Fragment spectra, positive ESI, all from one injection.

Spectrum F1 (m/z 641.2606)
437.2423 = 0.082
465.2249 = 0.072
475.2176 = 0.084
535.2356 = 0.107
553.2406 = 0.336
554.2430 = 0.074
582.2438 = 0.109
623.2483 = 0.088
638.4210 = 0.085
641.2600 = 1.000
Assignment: Formula only (level 4): C32H37FN4O9, [M+H]+. RT = 6.8 min.
Assigned peaks: 582.2438 C30H36N3O9+ loss of C2H2FN | 623.2483 C32H36FN4O8+ loss of H2O | 641.2600 C32H38FN4O9+ (precursor)

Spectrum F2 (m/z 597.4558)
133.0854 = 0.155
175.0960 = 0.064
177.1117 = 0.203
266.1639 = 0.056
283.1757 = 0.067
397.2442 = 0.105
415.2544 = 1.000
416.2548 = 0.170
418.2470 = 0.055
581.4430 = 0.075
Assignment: Likely formula C31H64O10 ([M+H]+, ion C31H65O10+). Likely class: Organooxygen compounds. RT = 7.0 min.
Candidates for C31H64O10 [M+H]+, with the chance of each: CCCCCCCCCCCC(C)OCCOCCOCCOCCOCCOCCOCCOCCOCCO (in silico) 0.07 | CCCCCCCCCCCCCOCCOCCOCCOCCOCCOCCOCCOCCOCCO 0.06 | CCCCCCCC(CCCCC)OCCOCCOCCOCCOCCOCCOCCOCCOCCO 0.04 | other 0.83
Assigned peaks: 133.0854 C6H13O3+ | 175.0960 C8H15O4+ | 177.1117 C8H17O4+ | 283.1757 C12H27O7+ | 397.2442 C18H37O9+ | 415.2544 C18H39O10+

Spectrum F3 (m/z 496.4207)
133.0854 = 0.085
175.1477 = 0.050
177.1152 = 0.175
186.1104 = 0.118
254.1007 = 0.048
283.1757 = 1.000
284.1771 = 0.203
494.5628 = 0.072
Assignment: Likely formula C26H54O7 ([M+NH4]+, ion C26H58NO7+). RT = 7.7 min.
Candidates for C26H54O7 [M+NH4]+, with the chance of each: 3,6,9,12,15,18-Hexaoxadotriacontan-1-ol, CCCCCCCCCCCCCCOCCOCCOCCOCCOCCOCCO 0.28 | CCCCCCCCCCCCC(C)OCCOCCOCCOCCOCCOCCO (in silico) 0.05 | other 0.67
Assigned peaks: 175.1477 C13H19+ | 177.1152 C11H15NO+• | 283.1757 C12H27O7+

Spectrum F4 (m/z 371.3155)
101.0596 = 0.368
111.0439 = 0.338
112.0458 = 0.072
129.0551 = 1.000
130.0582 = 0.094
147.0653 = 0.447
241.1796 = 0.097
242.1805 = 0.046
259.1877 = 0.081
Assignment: [M+H]+ of C22H42O4. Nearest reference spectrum Di(2-ethylhexyl) adipate, CCCCC(CC)COC(=O)CCCCC(=O)OCC(CC)CCCC; the fit is partial, so an isomer is as likely. Compound class: Lipids and lipid-like molecules > Fatty Acyls. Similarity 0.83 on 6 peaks. RT = 10.0 min.
Assigned peaks: 101.0596 C5H9O2+ | 111.0439 C6H7O2+ | 129.0551 C6H9O3+ | 147.0653 C6H11O4+ | 241.1796 C14H25O3+

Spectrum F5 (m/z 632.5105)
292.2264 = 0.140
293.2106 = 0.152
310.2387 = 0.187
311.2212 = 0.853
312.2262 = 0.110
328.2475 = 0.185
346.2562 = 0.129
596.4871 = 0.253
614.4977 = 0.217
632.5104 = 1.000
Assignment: Likely formula C35H69NO8 ([M+H]+, ion C35H70NO8+). RT = 10.0 min.
Assigned peaks: 292.2264 C18H30NO2+ | 293.2106 C18H29O3+ | 310.2387 C18H32NO3+ | 311.2212 C18H31O4+ | 328.2475 C18H34NO4+ | 596.4871 C35H66NO6+ loss of 2 H2O | 614.4977 C35H68NO7+ loss of H2O | 632.5104 C35H70NO8+ (precursor)

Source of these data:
Source: Cyanobacteria
Acquired on: maXis
Data set: Cyanobacteria Plate 32 33 34
Tags: cyanobacterial extracts
